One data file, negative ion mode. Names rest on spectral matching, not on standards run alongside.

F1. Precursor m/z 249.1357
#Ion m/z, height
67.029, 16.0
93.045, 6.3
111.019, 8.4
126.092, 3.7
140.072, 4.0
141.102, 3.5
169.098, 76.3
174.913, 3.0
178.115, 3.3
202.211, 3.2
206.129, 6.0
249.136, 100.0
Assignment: The ion is C12H17N4O2-. Retention 116 s. CE 57.
Peak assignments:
  67.029 C3H3N2-
  93.045 C5H5N2-
  111.019 C4H3N2O2-
  126.092 C7H12NO-
  140.072 C7H10NO2-
  141.102 C7H13N2O-
  169.098 C8H13N2O2-
  206.129 C11H16N3O-
  249.136 precursor

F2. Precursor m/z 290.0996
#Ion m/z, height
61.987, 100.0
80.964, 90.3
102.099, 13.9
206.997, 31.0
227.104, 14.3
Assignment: No confident match or formula. Retention 118 s. CE 57.

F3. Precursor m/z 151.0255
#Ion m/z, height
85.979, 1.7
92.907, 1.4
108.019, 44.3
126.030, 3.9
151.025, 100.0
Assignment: C5H3N4O2-; most likely C5H4N4O2 as [M-H]-. No structure assigned. Retention 119 s. CE 57.
Chance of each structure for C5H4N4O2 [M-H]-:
  Oxypurinol, O=c1nc2[nH][nH]cc-2c(=O)[nH]1: 0.42
  other: 0.58
Peak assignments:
  108.019 C4H2N3O-
  151.025 precursor

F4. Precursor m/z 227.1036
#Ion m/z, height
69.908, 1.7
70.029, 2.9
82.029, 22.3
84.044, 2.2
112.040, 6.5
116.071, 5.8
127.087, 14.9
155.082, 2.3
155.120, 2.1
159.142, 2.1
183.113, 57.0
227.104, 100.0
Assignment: The ion is C10H15N2O4-. Retention 119 s. CE 57.
Peak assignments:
  70.029 C3H4NO-
  82.029 C4H4NO-
  112.040 C5H6NO2-
  116.071 C5H10NO2-
  127.087 C6H11N2O-
  155.082 C7H11N2O2-
  183.113 C9H15N2O2-
  227.104 precursor

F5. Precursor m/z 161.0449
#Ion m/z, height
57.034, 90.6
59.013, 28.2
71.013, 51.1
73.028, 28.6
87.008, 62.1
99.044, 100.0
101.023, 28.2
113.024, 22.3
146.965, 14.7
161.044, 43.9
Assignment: The ion is C6H9O5-. Retention 119 s. CE 57.
Peak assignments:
  57.034 C3H5O-
  59.013 C2H3O2-
  71.013 C3H3O2-
  73.028 C3H5O2-
  87.008 C3H3O3-
  99.044 C5H7O2-
  101.023 C4H5O3-
  113.024 C5H5O3-
  161.044 precursor

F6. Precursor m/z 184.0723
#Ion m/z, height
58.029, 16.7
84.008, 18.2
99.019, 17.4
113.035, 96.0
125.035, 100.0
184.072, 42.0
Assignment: C7H10N3O3-; most likely C7H11N3O3 as [M-H]-. No structure assigned. Class: Carboxylic acids and derivatives. Retention 120 s. CE 57.
Chance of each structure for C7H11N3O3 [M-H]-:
  3-[(2S)-3,6-dioxopiperazin-2-yl]propanamide, NC(=O)CCC1NC(=O)CNC1=O (in silico): 0.15
  2-(5-methyl-3,6-dioxopiperazin-2-yl)acetamide, CC1NC(=O)C(CC(N)=O)NC1=O: 0.03
  other: 0.82
Peak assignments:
  58.029 C2H4NO-
  84.008 C3H2NO2-
  99.019 C3H3N2O2-
  113.035 C4H5N2O2-
  125.035 C5H5N2O2-
  184.072 precursor

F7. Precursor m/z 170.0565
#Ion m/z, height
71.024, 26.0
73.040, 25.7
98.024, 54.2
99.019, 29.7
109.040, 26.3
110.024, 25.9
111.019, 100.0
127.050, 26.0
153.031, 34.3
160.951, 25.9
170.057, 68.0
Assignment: The ion is C6H8N3O3-. Retention 124 s. CE 57.
Peak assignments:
  71.024 C2H3N2O-
  73.040 C2H5N2O-
  98.024 C4H4NO2-
  99.019 C3H3N2O2-
  109.040 C5H5N2O-
  110.024 C5H4NO2-
  111.019 C4H3N2O2-
  127.050 C5H7N2O2-
  153.031 C6H5N2O3-
  170.057 precursor

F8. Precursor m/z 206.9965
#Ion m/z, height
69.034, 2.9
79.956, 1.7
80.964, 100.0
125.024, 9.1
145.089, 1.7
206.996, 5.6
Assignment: The ion is C6H7O6S-. Retention 124 s. CE 57.
Peak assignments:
  80.964 HO3S-
  125.024 C6H5O3-
  206.996 precursor

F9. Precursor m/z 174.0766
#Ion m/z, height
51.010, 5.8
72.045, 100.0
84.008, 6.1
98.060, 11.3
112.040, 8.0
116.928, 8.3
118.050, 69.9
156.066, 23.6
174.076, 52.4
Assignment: The ion is C7H12NO4-. Class: Carboxylic acids and derivatives. Retention 125 s. CE 57.
Peak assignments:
  51.010 H3O3-
  72.045 C3H6NO-
  84.008 C3H2NO2-
  98.060 C5H8NO-
  112.040 C5H6NO2-
  118.050 C4H8NO3-
  156.066 C7H10NO3-
  174.076 precursor

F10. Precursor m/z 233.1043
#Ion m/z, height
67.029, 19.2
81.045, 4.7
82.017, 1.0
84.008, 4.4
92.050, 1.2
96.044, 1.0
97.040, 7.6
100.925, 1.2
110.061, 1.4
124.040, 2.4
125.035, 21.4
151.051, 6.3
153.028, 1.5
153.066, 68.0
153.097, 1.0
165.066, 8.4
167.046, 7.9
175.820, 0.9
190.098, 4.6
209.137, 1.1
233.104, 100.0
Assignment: Formula C11H14N4O2, ion [M-H]-. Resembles Cyclo(his-pro) (O=C1NC(Cc2cnc[nH]2)C(=O)N2CCCC12) but not peak for peak; possibly an isomer. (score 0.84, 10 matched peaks). Retention 126 s. CE 57.
Peak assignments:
  67.029 C3H3N2-
  81.045 C4H5N2-
  84.008 C3H2NO2-
  97.040 C4H5N2O-
  124.040 C6H6NO2-
  125.035 C5H5N2O2-
  151.051 C7H7N2O2-
  153.066 C7H9N2O2-
  165.066 C8H9N2O2-
  190.098 C10H12N3O-
  233.104 precursor

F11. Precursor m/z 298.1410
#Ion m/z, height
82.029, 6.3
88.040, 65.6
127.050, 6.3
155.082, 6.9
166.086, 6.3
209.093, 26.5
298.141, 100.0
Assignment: The ion is C13H20N3O5-. Retention 127 s. CE 57.
Peak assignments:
  82.029 C4H4NO-
  88.040 C3H6NO2-
  127.050 C5H7N2O2-
  155.082 C7H11N2O2-
  166.086 C9H12NO2-
  209.093 C10H13N2O3-
  298.141 precursor

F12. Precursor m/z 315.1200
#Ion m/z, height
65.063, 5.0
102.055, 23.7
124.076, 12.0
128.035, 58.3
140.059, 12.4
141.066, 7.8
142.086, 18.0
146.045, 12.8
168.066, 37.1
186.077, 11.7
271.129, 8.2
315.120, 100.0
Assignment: The ion is C13H19N2O7-. Class: Carboxylic acids and derivatives. Retention 128 s. CE 57.
Peak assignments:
  102.055 C4H8NO2-
  124.076 C7H10NO-
  128.035 C5H6NO3-
  141.066 C6H9N2O2-
  142.086 C7H12NO2-
  146.045 C5H8NO4-
  168.066 C8H10NO3-
  186.077 C8H12NO4-
  271.129 C12H19N2O5-
  315.120 precursor

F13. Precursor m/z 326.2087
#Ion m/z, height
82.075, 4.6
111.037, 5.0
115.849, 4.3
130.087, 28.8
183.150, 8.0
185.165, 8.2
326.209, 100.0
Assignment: C16H28N3O4-; most likely C16H29N3O4 as [M-H]-. No structure assigned. Retention 128 s. CE 57.
Chance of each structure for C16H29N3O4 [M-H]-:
  Diprotin B, CC(C)CC(NC(=O)C1CCCN1C(=O)C(N)C(C)C)C(=O)O: 0.12
  CCC(C)C(NC(=O)C1CCCN1C(=O)C(N)C(C)C)C(=O)O: 0.04
  other: 0.84
Peak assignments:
  130.087 C6H12NO2-
  183.150 C10H19N2O-
  185.165 C10H21N2O-
  326.209 precursor

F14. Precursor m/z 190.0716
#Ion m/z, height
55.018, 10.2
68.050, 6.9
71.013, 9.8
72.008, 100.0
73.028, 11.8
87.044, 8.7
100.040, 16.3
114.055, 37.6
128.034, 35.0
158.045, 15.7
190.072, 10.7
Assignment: C7H12NO5-; most likely C7H13NO5 as [M-H]-. No structure assigned. Retention 128 s. CE 57.
Chance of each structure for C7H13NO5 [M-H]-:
  COC(=O)C(C)NC(CO)C(=O)O (in silico): 0.07
  COC(=O)C(CO)NC(C)C(=O)O (in silico): 0.03
  other: 0.90
Peak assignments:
  55.018 C3H3O-
  68.050 C4H6N-
  71.013 C3H3O2-
  72.008 C2H2NO2-
  73.028 C3H5O2-
  87.044 C4H7O2-
  100.040 C4H6NO2-
  114.055 C5H8NO2-
  128.034 C5H6NO3-
  158.045 C6H8NO4-
  190.072 precursor

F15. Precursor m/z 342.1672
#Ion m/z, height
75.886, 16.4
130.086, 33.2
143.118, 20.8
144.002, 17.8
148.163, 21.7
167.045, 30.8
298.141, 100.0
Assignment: C15H24N3O6-; most likely C15H25N3O6 as [M-H]-. No structure assigned. Retention 129 s. CE 57.
Chance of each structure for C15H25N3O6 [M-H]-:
  CCC(C)C(NC(=O)C(NC(=O)C1CCC(=O)N1)C(C)O)C(=O)O (in silico): 0.06
  CC(C)CC(NC(=O)C(NC(=O)C1CCC(=O)N1)C(C)O)C(=O)O (in silico): 0.05
  other: 0.89
Peak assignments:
  130.086 C6H12NO2-
  143.118 C7H15N2O-
  144.002 C3H2N3O4-
  167.045 C7H7N2O3-
  298.141 C13H20N3O5-

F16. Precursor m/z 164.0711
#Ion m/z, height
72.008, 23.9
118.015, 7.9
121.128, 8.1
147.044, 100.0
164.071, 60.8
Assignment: C9H10NO2-; most likely C9H11NO2 as [M-H]-. No structure assigned. Retention 129 s. CE 57.
Chance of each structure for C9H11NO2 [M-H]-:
  Phenylalanine, NC(Cc1ccccc1)C(=O)O: 0.41
  other: 0.59
Peak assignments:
  72.008 C2H2NO2-
  147.044 C9H7O2-
  164.071 precursor

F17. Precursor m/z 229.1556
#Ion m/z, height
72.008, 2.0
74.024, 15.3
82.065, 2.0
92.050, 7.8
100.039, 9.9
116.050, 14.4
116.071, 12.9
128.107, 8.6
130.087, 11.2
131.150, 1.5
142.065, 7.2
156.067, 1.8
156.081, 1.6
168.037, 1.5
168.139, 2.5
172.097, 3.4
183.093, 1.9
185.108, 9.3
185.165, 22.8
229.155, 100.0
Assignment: C11H21N2O3-; most likely C11H22N2O3 as [M-H]-. No structure assigned. Retention 131 s. CE 57.
Chance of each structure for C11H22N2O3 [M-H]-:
  Valylleucine, CC(C)CC(NC(=O)C(N)C(C)C)C(=O)O: 0.10
  ValylIsoleucine, CCC(C)C(NC(=O)C(N)C(C)C)C(=O)O: 0.06
  2-(3-aminopentanoylamino)-4-methylpentanoic acid, CCC(N)CC(=O)NC(CC(C)C)C(=O)O: 0.03
  other: 0.81
Peak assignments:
  72.008 C2H2NO2-
  74.024 C2H4NO2-
  82.065 C5H8N-
  92.050 C6H6N-
  100.039 C4H6NO2-
  116.050 C8H6N-
  116.071 C5H10NO2-
  128.107 C7H14NO-
  130.087 C6H12NO2-
  156.067 C7H10NO3-
  168.139 C10H18NO-
  172.097 C8H14NO3-
  185.165 C10H21N2O-
  229.155 precursor

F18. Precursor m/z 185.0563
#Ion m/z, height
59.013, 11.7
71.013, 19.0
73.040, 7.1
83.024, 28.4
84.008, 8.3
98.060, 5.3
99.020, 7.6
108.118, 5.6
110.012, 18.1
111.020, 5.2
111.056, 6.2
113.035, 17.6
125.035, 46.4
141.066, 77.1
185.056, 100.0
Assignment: The ion is C7H9N2O4-. Class: Carboxylic acids and derivatives. Retention 135 s. CE 57.
Peak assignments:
  59.013 C2H3O2-
  71.013 C3H3O2-
  73.040 C2H5N2O-
  83.024 C3H3N2O-
  84.008 C3H2NO2-
  98.060 C5H8NO-
  99.020 C3H3N2O2-
  111.020 C4H3N2O2-
  111.056 C5H7N2O-
  113.035 C4H5N2O2-
  125.035 C5H5N2O2-
  141.066 C6H9N2O2-
  185.056 precursor

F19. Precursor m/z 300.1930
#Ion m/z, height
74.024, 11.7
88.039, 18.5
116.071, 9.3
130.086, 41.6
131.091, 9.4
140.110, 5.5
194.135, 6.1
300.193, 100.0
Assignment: C14H26N3O4-; most likely C14H27N3O4 as [M-H]-. No structure assigned. Retention 139 s. CE 57.
Chance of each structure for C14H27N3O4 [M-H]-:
  Ala-Val-Ile, CCC(C)C(NC(=O)C(NC(=O)C(C)N)C(C)C)C(=O)O: 0.10
  Ala-Val-Leu, CC(C)CC(NC(=O)C(NC(=O)C(C)N)C(C)C)C(=O)O: 0.08
  other: 0.82
Peak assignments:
  74.024 C2H4NO2-
  88.039 C3H6NO2-
  116.071 C5H10NO2-
  130.086 C6H12NO2-
  300.193 precursor

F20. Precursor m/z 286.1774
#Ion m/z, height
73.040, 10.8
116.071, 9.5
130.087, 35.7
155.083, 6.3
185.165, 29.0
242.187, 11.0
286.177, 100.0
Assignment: C13H24N3O4-; most likely C13H25N3O4 as [M-H]-. No structure assigned. Retention 140 s. CE 57.
Chance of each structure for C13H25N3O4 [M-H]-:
  Gly-Val-Leu, CC(C)CC(NC(=O)C(NC(=O)CN)C(C)C)C(=O)O: 0.05
  Gly-Val-Ile, CCC(C)C(NC(=O)C(NC(=O)CN)C(C)C)C(=O)O: 0.05
  other: 0.90
Peak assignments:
  73.040 C2H5N2O-
  116.071 C5H10NO2-
  130.087 C6H12NO2-
  155.083 C7H11N2O2-
  185.165 C10H21N2O-
  242.187 C12H24N3O2-
  286.177 precursor

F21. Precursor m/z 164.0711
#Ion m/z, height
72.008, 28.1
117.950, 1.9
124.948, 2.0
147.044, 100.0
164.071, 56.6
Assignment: C9H10NO2-; most likely C9H11NO2 as [M-H]-. No structure assigned. Retention 141 s. CE 57.
Chance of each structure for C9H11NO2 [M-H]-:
  Phenylalanine, NC(Cc1ccccc1)C(=O)O: 0.39
  other: 0.61
Peak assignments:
  72.008 C2H2NO2-
  147.044 C9H7O2-
  164.071 precursor

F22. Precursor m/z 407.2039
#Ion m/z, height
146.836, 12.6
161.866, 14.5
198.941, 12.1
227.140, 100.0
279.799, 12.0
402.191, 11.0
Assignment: Not annotated. Retention 141 s. CE 57.

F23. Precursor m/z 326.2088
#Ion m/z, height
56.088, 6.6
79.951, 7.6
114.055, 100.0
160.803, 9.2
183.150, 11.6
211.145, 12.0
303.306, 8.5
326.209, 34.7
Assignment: C16H28N3O4-; most likely C16H29N3O4 as [M-H]-. No structure assigned. Retention 142 s. CE 57.
Peak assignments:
  114.055 C5H8NO2-
  183.150 C10H19N2O-
  211.145 C11H19N2O2-
  326.209 precursor

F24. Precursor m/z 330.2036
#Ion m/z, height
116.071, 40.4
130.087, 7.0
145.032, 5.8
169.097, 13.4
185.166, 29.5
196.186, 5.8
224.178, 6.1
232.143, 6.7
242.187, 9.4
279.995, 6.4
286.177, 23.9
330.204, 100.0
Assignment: C15H28N3O5-; most likely C15H29N3O5 as [M-H]-. No structure assigned. Retention 142 s. CE 57.
Chance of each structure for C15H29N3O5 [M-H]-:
  Thr-Leu-Val, CC(C)CC(NC(=O)C(N)C(C)O)C(=O)NC(C(=O)O)C(C)C: 0.14
  Thr-Ile-Val, CCC(C)C(NC(=O)C(N)C(C)O)C(=O)NC(C(=O)O)C(C)C: 0.13
  other: 0.73
Peak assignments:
  116.071 C5H10NO2-
  130.087 C6H12NO2-
  169.097 C8H13N2O2-
  185.166 C10H21N2O-
  232.143 C13H18N3O-
  242.187 C12H24N3O2-
  286.177 C13H24N3O4-
  330.204 precursor

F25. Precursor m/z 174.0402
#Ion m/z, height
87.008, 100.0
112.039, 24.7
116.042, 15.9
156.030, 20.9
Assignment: The ion is C6H8NO5-. Retention 144 s. CE 57.
Peak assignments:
  87.008 C3H3O3-
  112.039 C5H6NO2-
  156.030 C6H6NO4-

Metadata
Mass spectrometer: Thermo Q Exactive HF hybrid Orbitrap
Preparation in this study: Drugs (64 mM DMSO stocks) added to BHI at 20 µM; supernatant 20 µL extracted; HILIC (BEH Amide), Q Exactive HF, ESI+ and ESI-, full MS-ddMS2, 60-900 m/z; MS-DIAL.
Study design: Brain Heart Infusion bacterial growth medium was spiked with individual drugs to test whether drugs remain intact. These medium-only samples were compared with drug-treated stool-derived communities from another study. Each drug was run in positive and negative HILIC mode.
Run type: pooled QC
This injection: chromatography: HILIC; ACQUITY UPLC BEH Amide (150 x 2.1mm,1.7um); material: Media; factor: Pool
Study: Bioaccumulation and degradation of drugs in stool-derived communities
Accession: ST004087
